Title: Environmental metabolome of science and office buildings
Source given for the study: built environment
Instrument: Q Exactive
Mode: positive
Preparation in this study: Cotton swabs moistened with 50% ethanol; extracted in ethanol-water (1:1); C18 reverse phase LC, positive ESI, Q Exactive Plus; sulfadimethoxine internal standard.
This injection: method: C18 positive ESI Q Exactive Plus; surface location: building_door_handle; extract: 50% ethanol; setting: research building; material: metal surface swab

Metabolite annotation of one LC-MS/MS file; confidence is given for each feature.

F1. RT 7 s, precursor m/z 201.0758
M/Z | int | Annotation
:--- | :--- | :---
187.0235 | 0.27 | 
183.0651 | 0.21 | C9H11O4+ loss of H2O
177.9561 | 0.16 | 
169.0493 | 1.00 | C8H9O4+ loss of CH4O
155.9742 | 0.21 | 
141.0545 | 0.41 | C7H9O3+ loss of C2H4O2
141.0181 | 0.78 | C6H5O4+ loss of C3H8O
114.0548 | 0.16 | 
113.0597 | 0.14 | C6H9O2+ loss of C3H4O3
113.0233 | 0.29 | C5H5O3+ loss of C4H8O2
109.1013 | 0.11 | 
99.0439 | 0.16 | C5H7O2+
95.0856 | 0.19 | C7H11+
95.0491 | 0.16 | C6H7O+
85.0282 | 0.17 | C4H5O2+
81.0697 | 0.24 | C6H9+
71.0491 | 0.13 | C4H7O+
57.0701 | 0.15 | C4H9+
Identity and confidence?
Ion formula C9H13O5+; adduct and structure open. Estimated probability 0.96.

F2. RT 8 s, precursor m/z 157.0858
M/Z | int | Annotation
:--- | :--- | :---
139.1116 | 0.38 | 
139.0752 | 0.52 | C8H11O2+ loss of H2O
125.0024 | 0.30 | 
121.1010 | 0.26 | 
115.9639 | 0.34 | 
111.0803 | 0.55 | C7H11O+ loss of CH2O2
111.0441 | 0.39 | C6H7O2+ loss of C2H6O
97.1011 | 0.42 | 
97.0647 | 0.68 | C6H9O+ loss of C2H4O2
97.0283 | 0.38 | C5H5O2+ loss of C3H8O
95.0854 | 0.37 | C7H11+ loss of CH2O3
93.0698 | 0.52 | C7H9+ loss of CH2O2 + H2O
83.0854 | 0.58 | C6H11+ loss of C2H2O3
83.0490 | 0.39 | C5H7O+ loss of C3H6O2
81.0698 | 0.27 | C6H9+ loss of C2H4O3
69.0699 | 1.00 | C5H9+ loss of C3H4O3
69.0335 | 0.23 | C4H5O+ loss of C4H8O2
55.0545 | 0.60 | C4H7+
Annotation?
Formula only (level 4): ion C8H13O3+; adduct uncertain.

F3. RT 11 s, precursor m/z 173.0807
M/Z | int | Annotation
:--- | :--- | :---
173.0807 | 0.20 | C8H13O4+ (precursor)
149.9609 | 0.31 | 
127.0750 | 0.19 | C7H11O2+ loss of CH2O2
127.0390 | 0.19 | C6H7O3+ loss of C2H6O
113.0596 | 0.33 | C6H9O2+ loss of C2H4O2
113.0232 | 1.00 | C5H5O3+ loss of C3H8O
99.0441 | 0.45 | C5H7O2+ loss of C3H6O2
95.0854 | 0.36 | C7H11+ loss of CH2O4
85.0646 | 0.18 | C5H9O+ loss of C3H4O3
85.0282 | 0.49 | C4H5O2+ loss of C4H8O2
84.0445 | 0.20 | 
81.0699 | 0.28 | C6H9+ loss of C2H4O4
81.0333 | 0.36 | C5H5O+ loss of C3H8O3
71.0492 | 0.30 | C4H7O+
69.0699 | 0.21 | C5H9+
69.0336 | 0.25 | C4H5O+
67.0543 | 0.25 | C5H7+
57.0702 | 0.19 | C4H9+
What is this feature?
Ion formula C8H13O4+; adduct and structure open. Estimated probability 0.99.

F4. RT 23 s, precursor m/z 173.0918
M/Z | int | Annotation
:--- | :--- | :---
151.0179 | 0.06 | 
149.9402 | 0.12 | 
133.0074 | 0.05 | 
132.1018 | 0.06 | 
131.9741 | 0.07 | 
130.0862 | 0.12 | C6H12NO2+ loss of HNCO
113.9635 | 0.11 | 
113.0790 | 0.04 | 
113.0709 | 0.04 | C5H9N2O+ loss of C2H4O2
113.0596 | 0.05 | C6H9O2+ loss of CH4N2O
112.0756 | 1.00 | C6H10NO+ loss of CH3NO2
99.0440 | 0.05 | C5H7O2+ loss of C2H6N2O
95.0854 | 0.04 | 
86.0963 | 0.18 | C5H12N+ loss of C2HNO3
84.0807 | 0.10 | C5H10N+ loss of C2H3NO3
70.0651 | 0.25 | C4H8N+
69.0699 | 0.22 | C5H9+
67.0543 | 0.07 | C5H7+
Identity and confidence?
Ion formula C7H13N2O3+; adduct and structure open. Estimated probability 0.99.

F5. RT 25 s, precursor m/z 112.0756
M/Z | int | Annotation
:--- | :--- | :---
112.0756 | 0.65 | C6H10NO+ (precursor)
96.0443 | 0.09 | C5H6NO+ loss of CH4
95.0490 | 0.21 | C6H7O+ loss of NH3
94.0650 | 0.10 | C6H8N+ loss of H2O
85.0647 | 0.06 | C5H9O+ loss of HCN
84.0807 | 0.41 | C5H10N+ loss of CO
84.0444 | 0.04 | C4H6NO+ loss of C2H4
84.0149 | 0.06 | 
83.0490 | 0.06 | C5H7O+ loss of CH3N
71.0491 | 0.09 | C4H7O+ loss of C2H3N
70.0651 | 1.00 | C4H8N+ loss of C2H2O
70.0287 | 0.07 | C3H4NO+ loss of C3H6
69.0699 | 0.45 | C5H9+ loss of HNCO
69.0335 | 0.43 | C4H5O+ loss of C2H5N
68.0495 | 0.07 | C4H6N+ loss of C2H4O
67.0543 | 0.56 | C5H7+ loss of CH3NO
56.0497 | 0.08 | C3H6N+ loss of C3H4O
55.0545 | 0.05 | C4H7+ loss of C2H3NO
What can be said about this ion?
Ion formula C6H10NO+; adduct and structure open. Estimated probability 0.99.

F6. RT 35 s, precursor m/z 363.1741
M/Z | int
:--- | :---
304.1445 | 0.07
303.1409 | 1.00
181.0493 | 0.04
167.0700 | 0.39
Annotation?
Unknown.

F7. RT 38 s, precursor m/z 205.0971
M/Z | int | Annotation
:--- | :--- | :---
189.0739 | 0.07 | 
188.1274 | 0.06 | 
188.0704 | 1.00 | C11H10NO2+ loss of NH3
159.0915 | 0.08 | C10H11N2+ loss of CH2O2
147.0635 | 0.04 | 
146.0598 | 0.54 | C9H8NO+ loss of C2H5NO
144.0806 | 0.08 | C10H10N+ loss of CH3NO2
132.0808 | 0.03 | C9H10N+ loss of C2H3NO2
102.0549 | 0.04 | 
76.0756 | 0.15 | 
Identity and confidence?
[M+H]+, C11H12N2O2, NC(Cc1c[nH]c2ccccc12)C(=O)O, Tryptophan [level 2] Could also be O=C(O)CNCc1c[nH]c2ccccc12.

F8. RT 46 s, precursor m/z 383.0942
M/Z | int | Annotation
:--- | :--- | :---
383.0936 | 1.00 | C15H20NaO10+ (precursor)
225.0059 | 0.04 | 
221.0768 | 0.13 | 
221.0412 | 0.17 | C9H10NaO5+
220.0701 | 0.04 | C10H13NaO4+•
185.0412 | 0.25 | C6H10NaO5+
185.0272 | 0.04 | 
140.0682 | 0.07 | 
130.0661 | 0.03 | 
Best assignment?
Ion C15H20NaO10+, likely [M+Na]+ of C15H20O10; structure open. Estimated probability 0.94.
Ranked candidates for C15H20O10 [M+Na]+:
  Benzoic acid + 1O, 2MeO, O-Hex, COc1cc(C(=O)OC2OC(CO)C(O)C(O)C2O)cc(OC)c1O: 10%
  Glucosyringic acid, COc1cc(C(=O)O)cc(OC)c1OC1OC(CO)C(O)C(O)C1O: 8%
  something else: 82%

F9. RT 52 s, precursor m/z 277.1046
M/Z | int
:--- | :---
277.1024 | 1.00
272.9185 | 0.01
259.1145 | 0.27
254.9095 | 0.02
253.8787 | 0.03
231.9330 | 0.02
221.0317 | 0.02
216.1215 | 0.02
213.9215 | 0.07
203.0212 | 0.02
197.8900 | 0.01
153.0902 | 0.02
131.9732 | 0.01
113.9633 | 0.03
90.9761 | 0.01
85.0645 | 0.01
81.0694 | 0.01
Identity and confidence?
Unassigned.

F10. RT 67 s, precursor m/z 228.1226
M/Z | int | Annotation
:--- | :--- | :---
228.1225 | 0.85 | C11H18NO4+ (precursor)
210.1118 | 0.12 | C11H16NO3+ loss of H2O
209.1671 | 0.13 | 
182.1174 | 1.00 | C10H16NO2+ loss of CH2O2
181.9505 | 0.29 | 
167.0700 | 0.18 | C9H11O3+ loss of C2H7NO
164.9843 | 0.16 | 
163.9640 | 0.12 | 
163.9401 | 0.31 | 
146.9613 | 0.14 | 
123.0802 | 0.20 | C8H11O+
114.0547 | 0.10 | C5H8NO2+
113.9635 | 0.12 | 
109.1011 | 0.13 | C8H13+
100.1120 | 0.68 | C6H14N+
99.0440 | 0.10 | C5H7O2+
95.0855 | 0.18 | C7H11+
85.0646 | 0.12 | C5H9O+
Annotation?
Ion formula C11H18NO4+; adduct and structure open. Estimated probability 1.00.

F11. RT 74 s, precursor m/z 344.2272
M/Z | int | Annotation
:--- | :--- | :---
344.2241 | 0.07 | C14H34NO8+ (precursor)
326.2166 | 0.08 | C14H32NO7+ loss of H2O
285.2527 | 0.22 | 
283.1747 | 0.20 | C12H27O7+ loss of C2H7NO
263.1482 | 0.24 | C12H23O6+ loss of C2H11NO2
212.1641 | 0.32 | C12H22NO2+
203.1077 | 0.09 | 
193.0495 | 0.10 | 
175.0962 | 0.45 | C8H15O4+
164.0782 | 0.15 | 
163.0751 | 0.60 | C10H11O2+
133.0856 | 0.18 | 
131.0703 | 0.07 | C6H11O3+
115.0561 | 0.10 | 
106.0369 | 0.07 | 
105.0333 | 0.39 | C7H5O+
89.0595 | 0.35 | C4H9O2+
87.0439 | 1.00 | C4H7O2+
Which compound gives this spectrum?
Ion formula C14H34NO8+; adduct and structure open. Estimated probability 0.93.

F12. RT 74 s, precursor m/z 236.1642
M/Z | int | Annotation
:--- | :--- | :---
236.1640 | 1.00 | C14H22NO2+ (precursor)
217.9589 | 0.07 | 
212.9640 | 0.58 | 
194.9431 | 0.06 | 
184.9689 | 0.11 | 
177.0063 | 0.07 | 
172.9773 | 0.05 | 
168.9748 | 0.07 | 
149.0116 | 0.05 | 
144.1018 | 0.25 | C7H14NO2+ loss of C7H8
113.0594 | 0.06 | C6H9O2+
101.0596 | 0.07 | C5H9O2+
95.0489 | 0.06 | C6H7O+
93.0698 | 0.05 | C7H9+
91.0541 | 0.72 | C7H7+
90.9766 | 0.05 | 
87.0440 | 0.13 | C4H7O2+
57.0700 | 0.05 | C4H9+
Identity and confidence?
Ion formula C14H22NO2+; adduct and structure open. Estimated probability 0.93.

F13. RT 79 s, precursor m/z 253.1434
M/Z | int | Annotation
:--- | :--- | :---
253.1418 | 0.64 | C14H21O4+ (precursor)
235.1328 | 0.74 | C14H19O3+ loss of H2O
235.0962 | 0.66 | 
213.0007 | 0.39 | 
209.1167 | 0.53 | C12H17O3+ loss of C2H4O
194.1152 | 0.63 | 
193.0841 | 0.63 | 
125.0595 | 0.40 | C7H9O2+
123.0800 | 0.42 | C8H11O+
109.1009 | 0.40 | C8H13+
105.0332 | 0.37 | C7H5O+
99.0440 | 0.61 | C5H7O2+
95.0853 | 0.76 | C7H11+
95.0493 | 0.48 | C6H7O+
89.0595 | 0.83 | 
87.0440 | 1.00 | C4H7O2+
81.0698 | 0.55 | C6H9+
59.0493 | 0.41 | C3H7O+
What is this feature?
Ion formula C14H21O4+; adduct and structure open. Estimated probability 0.90.

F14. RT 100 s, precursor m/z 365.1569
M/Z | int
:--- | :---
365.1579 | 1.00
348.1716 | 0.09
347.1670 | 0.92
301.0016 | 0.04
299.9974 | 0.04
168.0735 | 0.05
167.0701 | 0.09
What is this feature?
No annotation.

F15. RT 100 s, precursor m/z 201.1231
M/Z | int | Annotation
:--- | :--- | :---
177.9796 | 0.05 | 
159.9695 | 0.04 | 
158.1173 | 0.30 | C8H16NO2+ loss of HNCO
149.9846 | 0.04 | 
141.1104 | 0.05 | 
140.1068 | 1.00 | C8H14NO+ loss of CH3NO2
131.9741 | 0.07 | 
123.0802 | 0.21 | C8H11O+ loss of CH6N2O2
122.0964 | 0.03 | 
112.1119 | 0.04 | C7H14N+ loss of C2H3NO3
97.1011 | 0.18 | C7H13+
95.0854 | 0.35 | C7H11+
81.0698 | 0.06 | C6H9+
56.0497 | 0.05 | C3H6N+
55.0545 | 0.03 | 
What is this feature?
Ion formula C9H17N2O3+; adduct and structure open. Estimated probability 1.00.

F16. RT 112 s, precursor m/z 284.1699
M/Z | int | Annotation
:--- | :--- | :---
267.1421 | 0.06 | 
253.0857 | 0.08 | 
239.1486 | 0.50 | C10H23O6+ loss of CH3NO
195.1227 | 0.03 | 
177.1119 | 0.09 | 
151.0963 | 0.04 | C6H15O4+
133.0858 | 0.54 | 
107.0702 | 0.04 | 
90.0630 | 0.05 | 
89.0596 | 1.00 | C4H9O2+
73.0284 | 0.43 | C3H5O2+
Annotation?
Ion C11H26NO7+, likely [M+NH4]+ of C11H22O7; structure open. Estimated probability 0.97.
Ranked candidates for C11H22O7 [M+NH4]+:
  O=COCCOCCOCCOCCOCCO (in silico): 21%
  something else: 79%

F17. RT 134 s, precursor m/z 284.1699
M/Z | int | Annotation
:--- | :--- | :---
267.1442 | 0.07 | C11H23O7+ loss of NH3
265.1419 | 0.11 | 
253.0860 | 0.06 | 
243.1340 | 0.05 | 
239.1487 | 0.53 | C10H23O6+ loss of CH3NO
212.1641 | 0.18 | 
197.1276 | 0.07 | 
177.1117 | 0.09 | 
133.0858 | 0.62 | 
132.1017 | 0.04 | 
107.0699 | 0.04 | 
99.0439 | 0.09 | C5H7O2+
95.0854 | 0.04 | 
95.0493 | 0.05 | C6H7O+
90.0630 | 0.04 | 
89.0596 | 1.00 | C4H9O2+
86.0965 | 0.06 | 
73.0284 | 0.38 | C3H5O2+
Identity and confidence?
Ion C11H26NO7+, likely [M+NH4]+ of C11H22O7; structure open. Estimated probability 0.94.
Ranked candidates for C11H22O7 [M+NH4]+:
  O=COCCOCCOCCOCCOCCO (in silico): 21%
  something else: 79%

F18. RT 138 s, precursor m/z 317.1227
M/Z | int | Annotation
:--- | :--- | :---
281.1014 | 0.30 | C14H17O6+ loss of 2 H2O
263.0912 | 0.50 | C14H15O5+ loss of 3 H2O
251.0909 | 0.24 | C13H15O5+ loss of CH6O3
235.0960 | 0.15 | C13H15O4+ loss of CH6O4
227.0908 | 0.20 | C11H15O5+ loss of C3H6O3
221.0809 | 0.14 | C12H13O4+ loss of C2H8O4
209.0806 | 0.89 | C11H13O4+
197.0806 | 0.86 | C10H13O4+
194.0572 | 1.00 | C10H10O4+•
185.0807 | 0.28 | C9H13O4+
182.0572 | 0.29 | C9H10O4+•
172.0602 | 0.23 | 
167.0702 | 0.26 | C9H11O3+
150.0629 | 0.38 | 
149.0595 | 0.37 | C9H9O2+
123.1168 | 0.16 | C9H15+
102.0913 | 0.75 | 
81.0335 | 0.18 | C5H5O+
What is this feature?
Ion C14H21O8+, likely [M+H]+ of C14H20O8; structure open. Estimated probability 0.94.

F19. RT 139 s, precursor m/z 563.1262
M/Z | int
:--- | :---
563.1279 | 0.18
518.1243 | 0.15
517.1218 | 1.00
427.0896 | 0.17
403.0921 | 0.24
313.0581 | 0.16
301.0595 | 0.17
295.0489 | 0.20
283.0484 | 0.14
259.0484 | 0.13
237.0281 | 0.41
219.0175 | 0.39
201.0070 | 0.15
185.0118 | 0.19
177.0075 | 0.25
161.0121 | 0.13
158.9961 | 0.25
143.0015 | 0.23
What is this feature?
No confident match or formula.

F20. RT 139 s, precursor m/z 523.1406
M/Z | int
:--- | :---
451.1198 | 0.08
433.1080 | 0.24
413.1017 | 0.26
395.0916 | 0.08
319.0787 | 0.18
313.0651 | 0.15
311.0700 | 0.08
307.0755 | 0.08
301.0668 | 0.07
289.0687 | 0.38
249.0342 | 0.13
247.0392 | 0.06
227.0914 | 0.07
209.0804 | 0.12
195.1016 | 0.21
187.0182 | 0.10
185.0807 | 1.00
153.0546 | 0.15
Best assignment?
Not annotated.

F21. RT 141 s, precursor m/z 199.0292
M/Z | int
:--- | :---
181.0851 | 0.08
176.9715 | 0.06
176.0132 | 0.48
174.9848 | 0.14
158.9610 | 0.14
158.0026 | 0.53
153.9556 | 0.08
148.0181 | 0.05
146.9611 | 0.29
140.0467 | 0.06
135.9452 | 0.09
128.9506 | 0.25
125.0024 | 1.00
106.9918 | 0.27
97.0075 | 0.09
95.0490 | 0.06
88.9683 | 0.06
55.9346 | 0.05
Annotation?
Not annotated.

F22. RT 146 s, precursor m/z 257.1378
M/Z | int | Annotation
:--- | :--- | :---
257.1347 | 0.17 | 
239.1273 | 0.07 | C13H19O4+ loss of H2O
234.9510 | 0.20 | 
221.1173 | 0.07 | C13H17O3+ loss of 2 H2O
203.1071 | 0.05 | C13H15O2+ loss of 3 H2O
183.1014 | 0.10 | C10H15O3+ loss of C3H6O2
175.0757 | 0.05 | C11H11O2+ loss of C2H10O3
165.0909 | 0.39 | C10H13O2+ loss of C3H8O3
163.0751 | 0.07 | C10H11O2+ loss of C3H10O3
140.0681 | 0.18 | 
138.0630 | 0.04 | 
137.0596 | 1.00 | C8H9O2+
133.0647 | 0.63 | C9H9O+
105.0698 | 0.13 | C8H9+
99.0440 | 0.14 | C5H7O2+
81.0697 | 0.07 | C6H9+
75.0441 | 0.05 | C3H7O2+
57.0338 | 0.07 | C3H5O+
Identity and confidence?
Ion C13H21O5+, likely [M+H]+ of C13H20O5; structure open. Estimated probability 0.95.
Ranked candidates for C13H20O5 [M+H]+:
  2-[4-(3-Hydroxypropyl)-2-methoxyphenoxy]-1,3-propanediol, COc1cc(CCCO)ccc1OC(CO)CO: 17%
  something else: 83%

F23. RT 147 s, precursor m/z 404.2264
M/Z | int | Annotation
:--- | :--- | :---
351.2019 | 0.09 | C16H31O8+ loss of C3H3N
225.1482 | 0.14 | C13H21O3+
208.1415 | 0.07 | 
207.1377 | 0.59 | C13H19O2+
189.1273 | 0.21 | C13H17O+
175.0963 | 0.12 | C8H15O4+
149.0959 | 0.08 | C10H13O+
147.1168 | 0.10 | C11H15+
133.0857 | 0.09 | 
131.0704 | 0.16 | C6H11O3+
125.0595 | 0.06 | C7H9O2+
123.1167 | 0.86 | C9H15+
113.0596 | 0.09 | C6H9O2+
109.1010 | 0.08 | C8H13+
95.0489 | 0.06 | C6H7O+
89.0595 | 0.17 | C4H9O2+
87.0440 | 1.00 | C4H7O2+
85.0283 | 0.52 | C4H5O2+
Annotation?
Ion C19H34NO8+, likely [M+NH4]+ of C19H30O8; structure open. Class: Prenol lipids. Estimated probability 0.97.
Ranked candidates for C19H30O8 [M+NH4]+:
  CC(=O)C=C(O)C1=C(C)CC(OC2OC(CO)C(O)C(O)C2O)CC1(C)C: 23%
  CC(=O)C=CC12OC1(C)CC(OC1OC(CO)C(O)C(O)C1O)CC2(C)C: 8%
  Sonchuionoside C, CC(=O)C=CC1=C(C)C(O)C(OC2OC(CO)C(O)C(O)C2O)CC1(C)C: 6%
  Citroside A, CC(=O)C=C=C1C(C)(C)CC(O)CC1(C)OC1OC(CO)C(O)C(O)C1O: 4%
  something else: 59%

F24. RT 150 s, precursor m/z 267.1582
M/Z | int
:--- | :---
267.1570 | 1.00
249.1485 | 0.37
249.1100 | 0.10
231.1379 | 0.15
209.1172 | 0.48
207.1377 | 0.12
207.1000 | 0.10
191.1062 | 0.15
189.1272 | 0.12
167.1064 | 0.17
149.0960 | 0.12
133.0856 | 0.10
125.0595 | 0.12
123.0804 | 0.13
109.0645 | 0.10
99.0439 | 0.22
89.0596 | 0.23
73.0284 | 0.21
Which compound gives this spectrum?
Unknown.

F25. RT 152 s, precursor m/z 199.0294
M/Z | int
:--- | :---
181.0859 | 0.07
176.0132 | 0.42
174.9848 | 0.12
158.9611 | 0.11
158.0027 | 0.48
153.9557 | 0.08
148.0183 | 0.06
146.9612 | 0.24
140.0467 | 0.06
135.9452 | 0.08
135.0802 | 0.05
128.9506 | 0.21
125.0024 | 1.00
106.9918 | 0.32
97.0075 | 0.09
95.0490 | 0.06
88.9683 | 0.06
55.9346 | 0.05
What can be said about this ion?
No confident match or formula.

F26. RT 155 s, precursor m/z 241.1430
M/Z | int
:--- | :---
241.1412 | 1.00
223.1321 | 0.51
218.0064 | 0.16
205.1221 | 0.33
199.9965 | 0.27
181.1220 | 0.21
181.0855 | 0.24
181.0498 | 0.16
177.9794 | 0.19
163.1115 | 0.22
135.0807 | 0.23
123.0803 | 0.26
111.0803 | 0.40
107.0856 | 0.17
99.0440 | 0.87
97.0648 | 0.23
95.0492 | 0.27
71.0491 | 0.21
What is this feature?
Unassigned.

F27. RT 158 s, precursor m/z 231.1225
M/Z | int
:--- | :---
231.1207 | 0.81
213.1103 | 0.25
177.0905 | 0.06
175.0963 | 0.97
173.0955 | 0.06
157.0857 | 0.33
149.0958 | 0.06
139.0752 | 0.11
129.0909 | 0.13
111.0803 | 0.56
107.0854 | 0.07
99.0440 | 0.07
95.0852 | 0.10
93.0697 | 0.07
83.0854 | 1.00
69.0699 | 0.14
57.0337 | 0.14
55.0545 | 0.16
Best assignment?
No confident match or formula.

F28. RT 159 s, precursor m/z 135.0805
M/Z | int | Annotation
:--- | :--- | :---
135.0802 | 1.00 | C9H11O+ (precursor)
118.0649 | 0.04 | 
117.0696 | 0.10 | C9H9+ loss of H2O
109.0649 | 0.03 | 
108.0881 | 0.02 | 
108.0809 | 0.02 | 
108.0555 | 0.04 | 
107.0854 | 0.67 | C8H11+ loss of CO
107.0491 | 0.18 | C7H7O+ loss of C2H4
105.0696 | 0.03 | C8H9+ loss of CH2O
95.0492 | 0.03 | C6H7O+ loss of C3H4
93.0697 | 0.33 | C7H9+ loss of C2H2O
91.0541 | 0.72 | C7H7+ loss of C2H4O
79.0542 | 0.32 | C6H7+ loss of C3H4O
73.0281 | 0.04 | 
69.0335 | 0.02 | 
55.0181 | 0.06 | C3H3O+ loss of C6H8
Best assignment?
Ion formula C9H11O+; adduct and structure open. Estimated probability 1.00.

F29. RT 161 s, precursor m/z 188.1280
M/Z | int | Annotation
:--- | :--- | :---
171.1186 | 0.09 | 
170.1173 | 1.00 | C9H16NO2+ loss of H2O
166.0289 | 0.35 | 
165.9816 | 0.24 | 
153.0908 | 0.20 | C9H13O2+ loss of H2O + NH3
148.0181 | 0.12 | 
142.1225 | 0.23 | C8H16NO+ loss of CH2O2
137.9866 | 0.11 | 
135.0802 | 0.22 | C9H11O+ loss of 2 H2O + NH3
125.0959 | 0.43 | C8H13O+ loss of CH5NO2
124.1119 | 0.10 | C8H14N+ loss of CH2O2 + H2O
123.0802 | 0.27 | C8H11O+ loss of CH7NO2
107.0854 | 0.28 | C8H11+ loss of CH7NO3
97.1011 | 0.30 | C7H13+ loss of C2H5NO3
95.0854 | 0.10 | C7H11+ loss of C2H7NO3
83.0854 | 0.15 | C6H11+
81.0698 | 0.13 | C6H9+
67.0543 | 0.09 | C5H7+
Annotation?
Ion formula C9H18NO3+; adduct and structure open. Estimated probability 1.00.
